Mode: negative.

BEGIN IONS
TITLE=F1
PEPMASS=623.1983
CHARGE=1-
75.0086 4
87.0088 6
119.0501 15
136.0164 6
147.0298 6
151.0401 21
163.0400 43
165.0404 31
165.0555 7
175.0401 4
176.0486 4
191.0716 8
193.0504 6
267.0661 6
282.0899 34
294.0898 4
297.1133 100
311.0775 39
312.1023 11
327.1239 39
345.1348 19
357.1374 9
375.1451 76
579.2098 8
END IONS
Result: C29H35O15-; most likely C29H36O15 as [M-H]-. No structure assigned. Class: Lignan glycosides. Energy setting: 27.5.
Annotated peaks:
75.0086 C2H3O3-
87.0088 C3H3O3-
119.0501 C8H7O-
147.0298 C5H7O5-
151.0401 C8H7O3-
163.0400 C9H7O3-
165.0404 C5H9O6-
165.0555 C9H9O3-
175.0401 C10H7O3-
191.0716 C11H11O3-
193.0504 C10H9O4-
267.0661 C16H11O4-
282.0899 C17H14O4-•
297.1133 C18H17O4-
311.0775 C14H15O8-
327.1239 C19H19O5-
345.1348 C19H21O6-
375.1451 C20H23O7-
579.2098 C28H35O13- loss of CO2

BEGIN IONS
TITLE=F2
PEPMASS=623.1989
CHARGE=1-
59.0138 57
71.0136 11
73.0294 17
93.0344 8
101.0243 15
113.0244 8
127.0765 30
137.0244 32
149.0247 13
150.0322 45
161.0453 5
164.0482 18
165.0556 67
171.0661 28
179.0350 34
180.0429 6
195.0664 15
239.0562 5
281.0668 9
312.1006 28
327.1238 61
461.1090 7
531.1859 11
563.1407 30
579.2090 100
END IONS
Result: C29H35O15-; most likely C29H36O15 as [M-H]-. No structure assigned. Energy setting: 27.5.
Annotated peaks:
59.0138 C2H3O2-
71.0136 C3H3O2-
73.0294 C3H5O2-
93.0344 C6H5O-
101.0243 C4H5O3-
113.0244 C5H5O3-
127.0765 C7H11O2-
137.0244 C7H5O3-
149.0247 C8H5O3-
150.0322 C8H6O3-•
161.0453 C6H9O5-
164.0482 C9H8O3-•
165.0556 C9H9O3-
171.0661 C8H11O4-
179.0350 C9H7O4-
195.0664 C10H11O4-
239.0562 C11H11O6-
281.0668 C13H13O7-
312.1006 C18H16O5-•
327.1238 C19H19O5-
461.1090 C22H21O11- loss of C7H14O4
563.1407 C26H27O14- loss of C3H8O
579.2090 C28H35O13- loss of CO2
Chance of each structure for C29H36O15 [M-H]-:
COc1cc(C(O)C(CO)Oc2ccc(C=CCOC3OC(COC(=O)CC(=O)O)C(O)C(O)C3O)cc2OC)ccc1O (in silico), p=0.08
COc1cc(C=CCO)ccc1OC(CO)C(O)c1ccc(OC2OC(COC(=O)CC(=O)O)C(O)C(O)C2O)c(OC)c1 (in silico), p=0.03
none of these, p=0.89

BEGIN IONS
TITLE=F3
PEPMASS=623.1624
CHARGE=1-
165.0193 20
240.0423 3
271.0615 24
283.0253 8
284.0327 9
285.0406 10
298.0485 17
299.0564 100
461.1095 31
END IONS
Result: C28H31O16-; most likely C28H32O16 as [M-H]-. No structure assigned. Class: Flavonoids. Energy setting: 27.5.
Annotated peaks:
165.0193 C8H5O4-
271.0615 C15H11O5-
285.0406 C15H9O6-
298.0485 C16H10O6-•
299.0564 C16H11O6-
461.1095 C22H21O11- loss of C6H10O5

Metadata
Species named by the depositors: Astragalus membranaceus
Mass spectrometer: Q Exactive
Title: Reference metabolome of Astragalus membranaceus, several tissues, redundant spectra removed
